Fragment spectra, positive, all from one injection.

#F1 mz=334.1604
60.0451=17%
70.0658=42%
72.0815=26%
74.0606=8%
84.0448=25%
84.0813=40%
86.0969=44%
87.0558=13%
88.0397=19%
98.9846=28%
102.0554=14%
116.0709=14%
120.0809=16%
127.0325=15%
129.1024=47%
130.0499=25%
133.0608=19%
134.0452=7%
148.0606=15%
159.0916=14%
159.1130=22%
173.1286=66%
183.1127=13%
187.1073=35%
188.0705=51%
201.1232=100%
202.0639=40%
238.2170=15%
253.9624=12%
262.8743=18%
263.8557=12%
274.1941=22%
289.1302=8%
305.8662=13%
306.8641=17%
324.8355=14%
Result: Ion C13H24N3O7+, likely [M+H]+ of C13H23N3O7; structure open. Likely class: Polypeptides. Retention time: 2.4 min.
Peak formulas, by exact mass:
- 60.0451 = C2H6NO+
- 70.0658 = C4H8N+
- 72.0815 = C4H10N+
- 74.0606 = C3H8NO+
- 84.0448 = C4H6NO+
- 84.0813 = C5H10N+
- 86.0969 = C5H12N+
- 87.0558 = C3H7N2O+
- 88.0397 = C3H6NO2+
- 102.0554 = C4H8NO2+
- 116.0709 = C5H10NO2+
- 120.0809 = C8H10N+
- 129.1024 = C6H13N2O+
- 130.0499 = C5H8NO3+
- 133.0608 = C4H9N2O3+
- 134.0452 = C4H8NO4+
- 148.0606 = C5H10NO4+
- 159.0916 = C10H11N2+
- 159.1130 = C7H15N2O2+
- 173.1286 = C8H17N2O2+
- 183.1127 = C9H15N2O2+
- 187.1073 = C8H15N2O3+
- 188.0705 = C11H10NO2+
- 201.1232 = C9H17N2O3+
- 202.0639 = C12H10O3+•

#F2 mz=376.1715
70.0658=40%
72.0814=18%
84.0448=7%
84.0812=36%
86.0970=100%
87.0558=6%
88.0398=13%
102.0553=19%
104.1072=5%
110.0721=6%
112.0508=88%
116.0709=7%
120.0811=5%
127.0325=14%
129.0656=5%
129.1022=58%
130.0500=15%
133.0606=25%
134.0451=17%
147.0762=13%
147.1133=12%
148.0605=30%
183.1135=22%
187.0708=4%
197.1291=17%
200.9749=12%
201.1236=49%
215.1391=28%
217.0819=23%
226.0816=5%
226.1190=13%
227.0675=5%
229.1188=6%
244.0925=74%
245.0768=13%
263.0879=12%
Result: Ion C15H26N3O8+, likely [M+H]+ of C15H25N3O8; structure open. Retention time: 2.4 min.
Peak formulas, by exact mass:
- 70.0658 = C4H8N+
- 72.0814 = C4H10N+
- 84.0448 = C4H6NO+
- 84.0812 = C5H10N+
- 86.0970 = C5H12N+
- 87.0558 = C3H7N2O+
- 88.0398 = C3H6NO2+
- 102.0553 = C4H8NO2+
- 104.1072 = C5H14NO+
- 110.0721 = C5H8N3+
- 112.0508 = C4H6N3O+
- 116.0709 = C5H10NO2+
- 120.0811 = C8H10N+
- 129.0656 = C5H9N2O2+
- 129.1022 = C6H13N2O+
- 130.0500 = C5H8NO3+
- 133.0606 = C4H9N2O3+
- 134.0451 = C4H8NO4+
- 147.0762 = C5H11N2O3+
- 147.1133 = C6H15N2O2+
- 148.0605 = C5H10NO4+
- 183.1135 = C9H15N2O2+
- 197.1291 = C10H17N2O2+
- 201.1236 = C9H17N2O3+
- 215.1391 = C10H19N2O3+
- 217.0819 = C8H13N2O5+
- 226.1190 = C10H16N3O3+
- 227.0675 = C9H11N2O5+
- 229.1188 = C10H17N2O4+
- 245.0768 = C9H13N2O6+
- 263.0879 = C9H15N2O7+

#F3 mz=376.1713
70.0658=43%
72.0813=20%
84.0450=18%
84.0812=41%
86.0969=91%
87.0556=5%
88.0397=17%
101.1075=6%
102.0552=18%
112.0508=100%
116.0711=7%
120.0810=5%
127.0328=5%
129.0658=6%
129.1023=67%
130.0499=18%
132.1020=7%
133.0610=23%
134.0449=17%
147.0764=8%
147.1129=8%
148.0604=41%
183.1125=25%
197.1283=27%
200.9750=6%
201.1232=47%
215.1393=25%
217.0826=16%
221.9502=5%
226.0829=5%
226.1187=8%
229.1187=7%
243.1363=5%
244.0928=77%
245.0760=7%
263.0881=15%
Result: Ion C15H26N3O8+, likely [M+H]+ of C15H25N3O8; structure open. Retention time: 2.5 min.
Peak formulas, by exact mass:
- 70.0658 = C4H8N+
- 72.0813 = C4H10N+
- 84.0450 = C4H6NO+
- 84.0812 = C5H10N+
- 86.0969 = C5H12N+
- 87.0556 = C3H7N2O+
- 88.0397 = C3H6NO2+
- 101.1075 = C5H13N2+
- 102.0552 = C4H8NO2+
- 112.0508 = C4H6N3O+
- 116.0711 = C5H10NO2+
- 120.0810 = C8H10N+
- 129.0658 = C5H9N2O2+
- 129.1023 = C6H13N2O+
- 130.0499 = C5H8NO3+
- 132.1020 = C6H14NO2+
- 133.0610 = C4H9N2O3+
- 134.0449 = C4H8NO4+
- 147.0764 = C5H11N2O3+
- 147.1129 = C6H15N2O2+
- 148.0604 = C5H10NO4+
- 183.1125 = C9H15N2O2+
- 197.1283 = C10H17N2O2+
- 201.1232 = C9H17N2O3+
- 215.1393 = C10H19N2O3+
- 217.0826 = C8H13N2O5+
- 226.0829 = C9H12N3O4+
- 226.1187 = C10H16N3O3+
- 229.1187 = C10H17N2O4+
- 244.0928 = C9H14N3O5+
- 263.0881 = C9H15N2O7+

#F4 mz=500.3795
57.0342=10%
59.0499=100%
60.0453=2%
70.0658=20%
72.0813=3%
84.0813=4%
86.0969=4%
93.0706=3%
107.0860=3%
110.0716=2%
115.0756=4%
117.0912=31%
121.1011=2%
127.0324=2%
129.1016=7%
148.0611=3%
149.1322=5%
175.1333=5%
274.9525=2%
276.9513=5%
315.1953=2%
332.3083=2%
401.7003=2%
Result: Composition C24H54NO9+; not identified further. Retention time: 2.5 min.
Peak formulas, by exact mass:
- 57.0342 = C3H5O+
- 59.0499 = C3H7O+
- 117.0912 = C6H13O2+
- 149.1322 = C11H17+
- 175.1333 = C9H19O3+

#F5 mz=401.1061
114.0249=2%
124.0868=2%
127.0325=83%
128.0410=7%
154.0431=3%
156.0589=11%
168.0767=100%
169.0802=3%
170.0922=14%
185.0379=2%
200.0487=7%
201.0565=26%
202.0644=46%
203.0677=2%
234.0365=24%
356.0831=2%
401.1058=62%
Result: Ion C14H21N6O4S2+, likely [M+H]+ of C14H20N6O4S2; structure open. Likely class: Carboxylic acids and derivatives. Retention time: 2.5 min.
Possible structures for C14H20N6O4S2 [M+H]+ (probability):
- ovothiol A disulfide, Cn1cnc(SSc2ncn(C)c2CC(N)C(=O)O)c1CC(N)C(=O)O (0.44)
- Cn1cnc(CC(N)C(=O)O)c1SSc1c(CC(N)C(=O)O)ncn1C (0.14)
- not listed (0.42)
Peak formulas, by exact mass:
- 127.0325 = C5H7N2S+
- 156.0589 = C6H10N3S+
- 168.0767 = C7H10N3O2+
- 170.0922 = C7H12N3O2+
- 200.0487 = C7H10N3O2S+
- 202.0644 = C7H12N3O2S+
- 234.0365 = C7H12N3O2S2+
- 401.1058 = precursor

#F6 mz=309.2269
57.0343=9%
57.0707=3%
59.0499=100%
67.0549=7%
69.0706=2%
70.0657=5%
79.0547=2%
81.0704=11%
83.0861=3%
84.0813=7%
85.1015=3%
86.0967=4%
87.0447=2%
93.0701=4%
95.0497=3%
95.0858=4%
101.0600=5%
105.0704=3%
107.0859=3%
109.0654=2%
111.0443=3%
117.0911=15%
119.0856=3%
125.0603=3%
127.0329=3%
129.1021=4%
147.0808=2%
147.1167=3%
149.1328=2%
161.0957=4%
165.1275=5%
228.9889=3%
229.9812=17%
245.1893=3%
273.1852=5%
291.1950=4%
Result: Ion C15H33O6+, likely [M+H]+ of C15H32O6; structure open. Retention time: 2.5 min.
Peak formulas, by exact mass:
- 57.0343 = C3H5O+
- 59.0499 = C3H7O+
- 67.0549 = C5H7+
- 81.0704 = C6H9+
- 95.0858 = C7H11+
- 101.0600 = C5H9O2+
- 117.0911 = C6H13O2+
- 165.1275 = C11H17O+

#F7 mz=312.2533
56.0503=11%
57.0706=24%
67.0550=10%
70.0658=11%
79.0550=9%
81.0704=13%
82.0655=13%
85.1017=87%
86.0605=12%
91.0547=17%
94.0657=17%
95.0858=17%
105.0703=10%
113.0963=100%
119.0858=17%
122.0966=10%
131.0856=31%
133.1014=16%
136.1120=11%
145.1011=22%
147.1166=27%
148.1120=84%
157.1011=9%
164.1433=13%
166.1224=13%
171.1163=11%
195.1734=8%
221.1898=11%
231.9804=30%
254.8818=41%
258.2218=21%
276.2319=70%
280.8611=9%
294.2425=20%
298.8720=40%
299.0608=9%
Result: Ion C18H34NO3+, likely [M+H]+ of C18H33NO3; structure open. Retention time: 2.5 min.
Peak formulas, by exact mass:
- 56.0503 = C3H6N+
- 57.0706 = C4H9+
- 67.0550 = C5H7+
- 70.0658 = C4H8N+
- 79.0550 = C6H7+
- 81.0704 = C6H9+
- 82.0655 = C5H8N+
- 85.1017 = C6H13+
- 86.0605 = C4H8NO+
- 91.0547 = C7H7+
- 94.0657 = C6H8N+
- 95.0858 = C7H11+
- 105.0703 = C8H9+
- 113.0963 = C7H13O+
- 119.0858 = C9H11+
- 122.0966 = C8H12N+
- 131.0856 = C10H11+
- 133.1014 = C10H13+
- 136.1120 = C9H14N+
- 145.1011 = C11H13+
- 147.1166 = C11H15+
- 148.1120 = C10H14N+
- 157.1011 = C12H13+
- 164.1433 = C11H18N+
- 166.1224 = C10H16NO+
- 221.1898 = C15H25O+ (loss of C3H9NO2)
- 258.2218 = C18H28N+ (loss of 3 H2O)

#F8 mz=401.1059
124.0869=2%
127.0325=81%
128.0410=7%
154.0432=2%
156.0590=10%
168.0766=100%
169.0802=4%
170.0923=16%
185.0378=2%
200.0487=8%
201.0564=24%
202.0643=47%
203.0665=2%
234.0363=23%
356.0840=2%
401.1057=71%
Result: Ion C14H21N6O4S2+, likely [M+H]+ of C14H20N6O4S2; structure open. Likely class: Carboxylic acids and derivatives. Retention time: 2.6 min.
Possible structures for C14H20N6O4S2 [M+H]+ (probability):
- ovothiol A disulfide, Cn1cnc(SSc2ncn(C)c2CC(N)C(=O)O)c1CC(N)C(=O)O (0.44)
- Cn1cnc(CC(N)C(=O)O)c1SSc1c(CC(N)C(=O)O)ncn1C (0.14)
- not listed (0.42)
Peak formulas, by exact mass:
- 127.0325 = C5H7N2S+
- 156.0590 = C6H10N3S+
- 168.0766 = C7H10N3O2+
- 170.0923 = C7H12N3O2+
- 200.0487 = C7H10N3O2S+
- 202.0643 = C7H12N3O2S+
- 234.0363 = C7H12N3O2S2+
- 401.1057 = precursor

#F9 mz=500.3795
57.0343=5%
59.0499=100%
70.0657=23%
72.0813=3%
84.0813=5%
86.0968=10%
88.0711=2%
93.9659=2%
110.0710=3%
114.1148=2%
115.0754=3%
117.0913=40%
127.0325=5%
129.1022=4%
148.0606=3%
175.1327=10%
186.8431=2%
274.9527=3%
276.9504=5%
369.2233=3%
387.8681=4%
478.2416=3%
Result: Composition C24H54NO9+; not identified further. Retention time: 2.6 min.
Peak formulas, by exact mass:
- 57.0343 = C3H5O+
- 59.0499 = C3H7O+
- 117.0913 = C6H13O2+
- 175.1327 = C9H19O3+

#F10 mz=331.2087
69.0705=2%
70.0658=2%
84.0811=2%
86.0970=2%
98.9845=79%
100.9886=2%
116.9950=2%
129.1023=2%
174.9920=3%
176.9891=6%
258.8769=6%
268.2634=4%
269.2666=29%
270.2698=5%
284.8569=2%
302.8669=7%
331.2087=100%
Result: Ion C15H32NaO6+, likely [M+Na]+ of C15H32O6; structure open. Likely class: Organooxygen compounds. Another ion of the same compound would help confirm this. Retention time: 2.6 min.

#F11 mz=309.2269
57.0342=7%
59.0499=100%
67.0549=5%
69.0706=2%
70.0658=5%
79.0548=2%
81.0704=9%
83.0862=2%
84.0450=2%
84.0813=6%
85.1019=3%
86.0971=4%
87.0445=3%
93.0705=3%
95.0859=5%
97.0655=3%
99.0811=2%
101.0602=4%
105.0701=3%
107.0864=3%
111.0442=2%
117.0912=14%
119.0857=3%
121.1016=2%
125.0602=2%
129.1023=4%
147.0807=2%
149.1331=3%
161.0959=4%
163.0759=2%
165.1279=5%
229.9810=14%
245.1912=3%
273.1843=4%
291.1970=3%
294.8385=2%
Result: Ion C15H33O6+, likely [M+H]+ of C15H32O6; structure open. Likely class: Organooxygen compounds. Retention time: 2.6 min.
Peak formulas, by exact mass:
- 57.0342 = C3H5O+
- 59.0499 = C3H7O+
- 67.0549 = C5H7+
- 81.0704 = C6H9+
- 95.0859 = C7H11+
- 101.0602 = C5H9O2+
- 117.0912 = C6H13O2+
- 165.1279 = C11H17O+

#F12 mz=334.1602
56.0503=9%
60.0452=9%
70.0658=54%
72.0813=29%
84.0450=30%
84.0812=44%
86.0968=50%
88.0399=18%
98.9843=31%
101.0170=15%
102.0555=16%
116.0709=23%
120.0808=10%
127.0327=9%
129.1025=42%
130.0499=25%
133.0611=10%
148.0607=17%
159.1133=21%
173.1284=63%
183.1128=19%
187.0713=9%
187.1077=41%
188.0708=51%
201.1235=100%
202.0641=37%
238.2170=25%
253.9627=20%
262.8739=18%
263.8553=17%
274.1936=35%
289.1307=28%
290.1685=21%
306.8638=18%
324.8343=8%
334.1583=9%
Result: Ion C13H24N3O7+, likely [M+H]+ of C13H23N3O7; structure open. Likely class: Polypeptides. Retention time: 2.6 min.
Peak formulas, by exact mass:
- 56.0503 = C3H6N+
- 60.0452 = C2H6NO+
- 70.0658 = C4H8N+
- 72.0813 = C4H10N+
- 84.0450 = C4H6NO+
- 84.0812 = C5H10N+
- 86.0968 = C5H12N+
- 88.0399 = C3H6NO2+
- 102.0555 = C4H8NO2+
- 116.0709 = C5H10NO2+
- 120.0808 = C8H10N+
- 129.1025 = C6H13N2O+
- 130.0499 = C5H8NO3+
- 133.0611 = C4H9N2O3+
- 148.0607 = C5H10NO4+
- 159.1133 = C7H15N2O2+
- 173.1284 = C8H17N2O2+
- 183.1128 = C9H15N2O2+
- 187.0713 = C7H11N2O4+
- 187.1077 = C8H15N2O3+
- 188.0708 = C11H10NO2+
- 201.1235 = C9H17N2O3+
- 334.1583 = precursor

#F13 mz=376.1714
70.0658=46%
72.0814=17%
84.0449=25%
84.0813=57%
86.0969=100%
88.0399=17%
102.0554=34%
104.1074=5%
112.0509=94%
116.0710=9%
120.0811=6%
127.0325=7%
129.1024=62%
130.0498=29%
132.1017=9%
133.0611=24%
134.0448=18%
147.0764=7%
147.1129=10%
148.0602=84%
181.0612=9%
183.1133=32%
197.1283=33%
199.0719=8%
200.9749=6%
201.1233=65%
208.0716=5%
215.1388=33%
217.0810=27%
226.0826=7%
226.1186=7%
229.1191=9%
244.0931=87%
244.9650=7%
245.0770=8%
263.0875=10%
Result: Ion C15H26N3O8+, likely [M+H]+ of C15H25N3O8; structure open. Retention time: 2.6 min.
Peak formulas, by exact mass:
- 70.0658 = C4H8N+
- 72.0814 = C4H10N+
- 84.0449 = C4H6NO+
- 84.0813 = C5H10N+
- 86.0969 = C5H12N+
- 88.0399 = C3H6NO2+
- 102.0554 = C4H8NO2+
- 104.1074 = C5H14NO+
- 112.0509 = C4H6N3O+
- 116.0710 = C5H10NO2+
- 120.0811 = C8H10N+
- 129.1024 = C6H13N2O+
- 130.0498 = C5H8NO3+
- 132.1017 = C6H14NO2+
- 133.0611 = C4H9N2O3+
- 134.0448 = C4H8NO4+
- 147.0764 = C5H11N2O3+
- 147.1129 = C6H15N2O2+
- 148.0602 = C5H10NO4+
- 181.0612 = C8H9N2O3+
- 183.1133 = C9H15N2O2+
- 197.1283 = C10H17N2O2+
- 199.0719 = C8H11N2O4+
- 201.1233 = C9H17N2O3+
- 215.1388 = C10H19N2O3+
- 226.0826 = C9H12N3O4+
- 226.1186 = C10H16N3O3+
- 229.1191 = C10H17N2O4+
- 244.0931 = C9H14N3O5+
- 245.0770 = C9H13N2O6+
- 263.0875 = C9H15N2O7+

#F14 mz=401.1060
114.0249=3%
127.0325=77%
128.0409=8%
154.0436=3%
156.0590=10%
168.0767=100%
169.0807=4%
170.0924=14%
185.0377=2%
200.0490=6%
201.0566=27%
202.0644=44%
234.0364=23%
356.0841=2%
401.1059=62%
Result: Ion C14H21N6O4S2+, likely [M+H]+ of C14H20N6O4S2; structure open. Retention time: 2.7 min.
Possible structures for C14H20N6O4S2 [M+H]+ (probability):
- ovothiol A disulfide, Cn1cnc(SSc2ncn(C)c2CC(N)C(=O)O)c1CC(N)C(=O)O (0.44)
- Cn1cnc(CC(N)C(=O)O)c1SSc1c(CC(N)C(=O)O)ncn1C (0.14)
- not listed (0.42)
Peak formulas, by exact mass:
- 127.0325 = C5H7N2S+
- 156.0590 = C6H10N3S+
- 168.0767 = C7H10N3O2+
- 170.0924 = C7H12N3O2+
- 200.0490 = C7H10N3O2S+
- 202.0644 = C7H12N3O2S+
- 234.0364 = C7H12N3O2S2+
- 401.1059 = precursor

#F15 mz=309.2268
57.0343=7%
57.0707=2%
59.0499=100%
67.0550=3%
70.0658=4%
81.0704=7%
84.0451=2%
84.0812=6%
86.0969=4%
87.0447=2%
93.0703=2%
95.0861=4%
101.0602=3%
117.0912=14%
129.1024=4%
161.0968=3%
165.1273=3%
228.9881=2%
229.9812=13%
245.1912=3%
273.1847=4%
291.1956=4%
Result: Ion C15H33O6+, likely [M+H]+ of C15H32O6; structure open. Retention time: 2.7 min.
Possible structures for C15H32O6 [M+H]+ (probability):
- PPG (5), CC(O)COC(C)COC(C)COC(C)COC(C)CO (0.28)
- CC(O)COCC(C)OC(C)COCC(C)OC(C)CO (0.08)
- CC(O)COC(C)COCC(C)OCC(C)OCC(C)O (0.04)
- OCCCOCCCOCCCOCCCOCCCO (0.03)
- not listed (0.57)
Peak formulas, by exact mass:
- 57.0343 = C3H5O+
- 59.0499 = C3H7O+
- 81.0704 = C6H9+
- 117.0912 = C6H13O2+

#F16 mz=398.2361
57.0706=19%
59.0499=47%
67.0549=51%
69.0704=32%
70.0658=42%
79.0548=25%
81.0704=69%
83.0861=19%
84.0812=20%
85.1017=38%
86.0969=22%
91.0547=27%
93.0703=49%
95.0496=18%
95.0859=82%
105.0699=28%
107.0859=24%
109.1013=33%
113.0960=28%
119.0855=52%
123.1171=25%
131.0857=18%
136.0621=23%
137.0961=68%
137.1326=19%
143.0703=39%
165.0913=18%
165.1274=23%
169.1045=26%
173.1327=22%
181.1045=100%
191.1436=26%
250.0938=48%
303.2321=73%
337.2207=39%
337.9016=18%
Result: Ion C21H36NO4S+; neutral C21H35NO4S, RDBE 5; structure open. Retention time: 2.7 min.
Peak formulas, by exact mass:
- 57.0706 = C4H9+
- 59.0499 = C3H7O+
- 67.0549 = C5H7+
- 69.0704 = C5H9+
- 70.0658 = C4H8N+
- 79.0548 = C6H7+
- 81.0704 = C6H9+
- 83.0861 = C6H11+
- 84.0812 = C5H10N+
- 85.1017 = C6H13+
- 86.0969 = C5H12N+
- 91.0547 = C7H7+
- 93.0703 = C7H9+
- 95.0496 = C6H7O+
- 95.0859 = C7H11+
- 105.0699 = C8H9+
- 107.0859 = C8H11+
- 109.1013 = C8H13+
- 113.0960 = C7H13O+
- 119.0855 = C9H11+
- 123.1171 = C9H15+
- 131.0857 = C10H11+
- 137.0961 = C9H13O+
- 137.1326 = C10H17+
- 143.0703 = C7H11O3+
- 165.0913 = C10H13O2+
- 165.1274 = C11H17O+
- 169.1045 = C10H17S+
- 173.1327 = C13H17+
- 181.1045 = C11H17S+
- 191.1436 = C13H19O+
- 303.2321 = C20H31O2+ (loss of CH5NO2S)
- 337.2207 = C20H33O2S+ (loss of CH3NO2)

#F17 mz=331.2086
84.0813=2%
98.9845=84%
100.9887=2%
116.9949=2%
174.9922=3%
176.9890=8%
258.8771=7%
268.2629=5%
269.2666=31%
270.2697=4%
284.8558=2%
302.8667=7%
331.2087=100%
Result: Ion C15H32NaO6+, likely [M+Na]+ of C15H32O6; structure open. Likely class: Organooxygen compounds. Another ion of the same compound would help confirm this. Retention time: 2.7 min.

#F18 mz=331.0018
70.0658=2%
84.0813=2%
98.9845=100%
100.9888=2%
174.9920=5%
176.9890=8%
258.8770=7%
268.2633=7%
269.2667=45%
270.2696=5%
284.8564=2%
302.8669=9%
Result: Not annotated. Retention time: 2.7 min.

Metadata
Organism: Bathymodiolus azoricus
Acquired on: Q Exactive
Preparation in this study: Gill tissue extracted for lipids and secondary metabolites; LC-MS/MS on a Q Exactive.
Material: gill tissue
Study: Bathymodiolus comp
Keywords: metabolomics
Repository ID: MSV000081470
